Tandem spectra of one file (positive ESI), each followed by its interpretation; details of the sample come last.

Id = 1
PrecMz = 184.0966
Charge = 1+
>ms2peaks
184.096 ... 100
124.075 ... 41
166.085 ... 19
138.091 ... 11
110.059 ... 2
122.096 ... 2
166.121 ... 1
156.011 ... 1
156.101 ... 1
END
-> Likely formula C9H13NO3 ([M+H]+, ion C9H14NO3+). Estimated probability 0.90. Elutes at 3.5 min.
Peaks: 110.059 C6H8NO+ loss of C3H6O2; 124.075 C7H10NO+ loss of C2H4O2; 138.091 C8H12NO+ loss of CH2O2; 166.085 C9H12NO2+ loss of H2O; 184.096 C9H14NO3+ (precursor)
Chance of each structure for C9H13NO3 [M+H]+: 0.07 CC1(C)OC(=O)C2C(=O)NCCC21; 0.04 O=C(O)CC12CCCN1C(=O)CC2 (in silico); 0.89 something else

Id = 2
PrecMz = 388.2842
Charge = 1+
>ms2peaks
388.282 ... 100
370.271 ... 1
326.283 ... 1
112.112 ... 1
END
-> Ion formula C24H38NO3+; adduct and structure open. Estimated probability 1.00. Elutes at 4.6 min.
Peaks: 112.112 C7H14N+; 326.283 C23H36N+ loss of CH2O3; 370.271 C24H36NO2+ loss of H2O; 388.282 C24H38NO3+ (precursor)

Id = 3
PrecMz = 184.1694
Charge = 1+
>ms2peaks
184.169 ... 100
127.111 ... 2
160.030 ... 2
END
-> Ion formula C11H22NO+; adduct and structure open. Estimated probability 1.00. Elutes at 4.8 min.
Peaks: 127.111 C8H15O+ loss of C3H7N; 184.169 C11H22NO+ (precursor)
Chance of each structure: 0.05 N-(2-hydroxypropyl)octanamide, CCCCCCCC(=O)NCC(C)O as [M+H-H2O]+; 0.04 N-cyclopropyloctanamide, CCCCCCCC(=O)NC1CC1 as [M+H]+; 0.03 N-(3-hydroxypropyl)octanamide, CCCCCCCC(=O)NCCCO as [M+H-H2O]+ (in silico); 0.88 something else

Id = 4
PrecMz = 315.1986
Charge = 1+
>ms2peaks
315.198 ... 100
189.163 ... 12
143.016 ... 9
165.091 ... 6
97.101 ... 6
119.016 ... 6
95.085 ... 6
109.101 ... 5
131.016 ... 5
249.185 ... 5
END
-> Formula only (level 4): ion C17H31O3S+; adduct uncertain. Elutes at 5.1 min.
Peaks: 95.085 C7H11+; 97.101 C7H13+; 109.101 C8H13+; 119.016 C4H7O2S+; 131.016 C5H7O2S+; 143.016 C6H7O2S+; 165.091 C10H13O2+; 189.163 C14H21+; 249.185 C16H25O2+ loss of CH6OS; 315.198 C17H31O3S+ (precursor)

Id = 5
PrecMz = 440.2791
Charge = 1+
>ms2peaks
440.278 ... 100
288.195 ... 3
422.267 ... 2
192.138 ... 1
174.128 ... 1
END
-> Ion formula C27H38NO4+; adduct and structure open. Estimated probability 0.97. Elutes at 6.0 min.
Peaks: 192.138 C12H18NO+; 288.195 C18H26NO2+; 422.267 C27H36NO3+ loss of H2O; 440.278 C27H38NO4+ (precursor)
Chance of each structure for C27H37NO4 [M+H]+: 0.12 CC1CCC=C2CC3OC(=O)C(CN4CCC(O)(Cc5ccccc5)CC4)C3C(O)C21C; 0.08 CC12CCCC3(CO3)C1CC1C(C2)OC(=O)C1CN1CCC(O)(Cc2ccccc2)CC1; 0.05 CC1CCCC2(C)CC3OC(=O)C(CN4CCC(O)(Cc5ccccc5)CC4)C3C3OC132; 0.75 something else

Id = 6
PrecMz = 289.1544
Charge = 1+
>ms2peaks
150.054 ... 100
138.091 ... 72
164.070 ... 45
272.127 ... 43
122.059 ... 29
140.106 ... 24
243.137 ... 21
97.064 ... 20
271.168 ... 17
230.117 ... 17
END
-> Ion formula C16H21N2O3+; adduct and structure open. Estimated probability 0.99. Elutes at 6.0 min.
Peaks: 97.064 C6H9O+; 122.059 C7H8NO+; 138.091 C8H12NO+; 140.106 C8H14NO+; 150.054 C8H8NO2+; 164.070 C9H10NO2+; 230.117 C14H16NO2+ loss of C2H5NO; 272.127 C16H18NO3+ loss of NH3

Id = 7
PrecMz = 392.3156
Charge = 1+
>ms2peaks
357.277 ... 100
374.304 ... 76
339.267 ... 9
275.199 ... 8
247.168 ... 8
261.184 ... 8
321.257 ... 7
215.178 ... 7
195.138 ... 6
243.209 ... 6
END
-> Likely formula C24H41NO3 ([M+H]+, ion C24H42NO3+). Class: Steroids and steroid derivatives. Estimated probability 0.74. Elutes at 6.7 min.
Peaks: 195.138 C12H19O2+; 215.178 C16H23+; 243.209 C18H27+; 247.168 C16H23O2+; 261.184 C17H25O2+; 275.199 C18H27O2+; 321.257 C24H33+ loss of H9NO3; 339.267 C24H35O+ loss of 2 H2O + NH3; 357.277 C24H37O2+ loss of H2O + NH3; 374.304 C24H40NO2+ loss of H2O
Chance of each structure for C24H41NO3 [M+H]+: 0.18 CC(CCC(=O)O)C1CCC2C3CCC4CC(N)CCC4(C)C3CC(O)C12C; 0.11 CC(CCC(=O)O)C1CCC2C3C(O)CC4CC(N)CCC4(C)C3CCC12C; 0.04 CC(CCC(=O)O)C1C(N)CC2C3CCC4CCCCC4(C)C3CC(O)C21C; 0.03 CC(CCC(=O)O)C1CCC2C3CCC4CC(O)CCC4(C)C3CC(N)C12C; 0.64 something else

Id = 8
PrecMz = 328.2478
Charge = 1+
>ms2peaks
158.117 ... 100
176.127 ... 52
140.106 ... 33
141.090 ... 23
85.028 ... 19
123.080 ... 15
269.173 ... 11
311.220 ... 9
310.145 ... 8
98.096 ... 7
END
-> Ion formula C18H34NO4+; adduct and structure open. Estimated probability 0.99. Elutes at 6.7 min.
Peaks: 85.028 C4H5O2+; 98.096 C6H12N+; 123.080 C8H11O+; 140.106 C8H14NO+; 141.090 C8H13O2+; 158.117 C8H16NO2+; 176.127 C8H18NO3+; 269.173 C15H25O4+ loss of C3H9N; 311.220 C18H31O4+ loss of NH3

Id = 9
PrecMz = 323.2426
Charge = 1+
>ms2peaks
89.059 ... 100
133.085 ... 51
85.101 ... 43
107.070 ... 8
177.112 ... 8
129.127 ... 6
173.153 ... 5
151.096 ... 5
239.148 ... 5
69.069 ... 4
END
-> Likely formula C16H34O6 ([M+H]+, ion C16H35O6+). Class: Organooxygen compounds. Estimated probability 0.99. Elutes at 7.1 min.
Peaks: 69.069 C5H9+; 85.101 C6H13+; 89.059 C4H9O2+; 107.070 C4H11O3+; 129.127 C8H17O+; 133.085 C6H13O3+; 151.096 C6H15O4+; 173.153 C10H21O2+; 177.112 C8H17O4+; 239.148 C10H23O6+ loss of C6H12
Chance of each structure for C16H34O6 [M+H]+: 0.49 2-[2-[2-[2-(2-hexoxyethoxy)ethoxy]ethoxy]ethoxy]ethanol, CCCCCCOCCOCCOCCOCCOCCO; 0.13 CC(C)CCCOCCOCCOCCOCCOCCO; 0.10 CCC(C)CCOCCOCCOCCOCCOCCO; 0.28 something else

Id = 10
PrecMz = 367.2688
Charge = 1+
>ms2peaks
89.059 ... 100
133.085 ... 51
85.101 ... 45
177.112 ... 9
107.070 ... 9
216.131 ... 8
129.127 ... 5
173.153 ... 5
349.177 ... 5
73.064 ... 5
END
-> Likely formula C18H38O7 ([M+H]+, ion C18H39O7+). Class: Organooxygen compounds. Estimated probability 0.96. Elutes at 7.2 min.
Peaks: 73.064 C4H9O+; 85.101 C6H13+; 89.059 C4H9O2+; 107.070 C4H11O3+; 129.127 C8H17O+; 133.085 C6H13O3+; 173.153 C10H21O2+; 177.112 C8H17O4+
Chance of each structure for C18H38O7 [M+H]+: 0.09 CCC(C)CCOCCOCCOCCOCCOCCOCCO; 0.08 CCCCCCOCCOCCOCCOCCOCCOCCO; 0.83 something else

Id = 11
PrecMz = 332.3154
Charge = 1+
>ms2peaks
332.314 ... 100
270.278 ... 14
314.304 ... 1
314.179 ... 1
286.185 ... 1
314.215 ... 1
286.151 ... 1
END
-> Ion formula C19H42NO3+; adduct and structure open. Estimated probability 0.97. Elutes at 8.0 min.
Peaks: 270.278 C17H36NO+ loss of C2H6O2; 314.304 C19H40NO2+ loss of H2O; 332.314 C19H42NO3+ (precursor)

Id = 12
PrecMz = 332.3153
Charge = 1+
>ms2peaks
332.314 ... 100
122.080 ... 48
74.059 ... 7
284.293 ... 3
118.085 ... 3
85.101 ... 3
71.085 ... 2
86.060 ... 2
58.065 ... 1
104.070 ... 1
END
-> Ion formula C19H42NO3+; adduct and structure open. Class: Organonitrogen compounds. Estimated probability 0.95. Elutes at 8.7 min.
Peaks: 71.085 C5H11+; 74.059 C3H8NO+; 85.101 C6H13+; 118.085 C5H12NO2+; 122.080 C4H12NO3+; 284.293 C18H38NO+ loss of CH4O2; 332.314 C19H42NO3+ (precursor)
Chance of each structure for C19H42NO3 [M]+: 0.15 CCCCCCCCCCCCCCC[N+](O)(CCO)CCO (in silico); 0.85 something else

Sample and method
Source given for the study: environmental samples
Acquired on: LTQ Orbitrap Elite
Material: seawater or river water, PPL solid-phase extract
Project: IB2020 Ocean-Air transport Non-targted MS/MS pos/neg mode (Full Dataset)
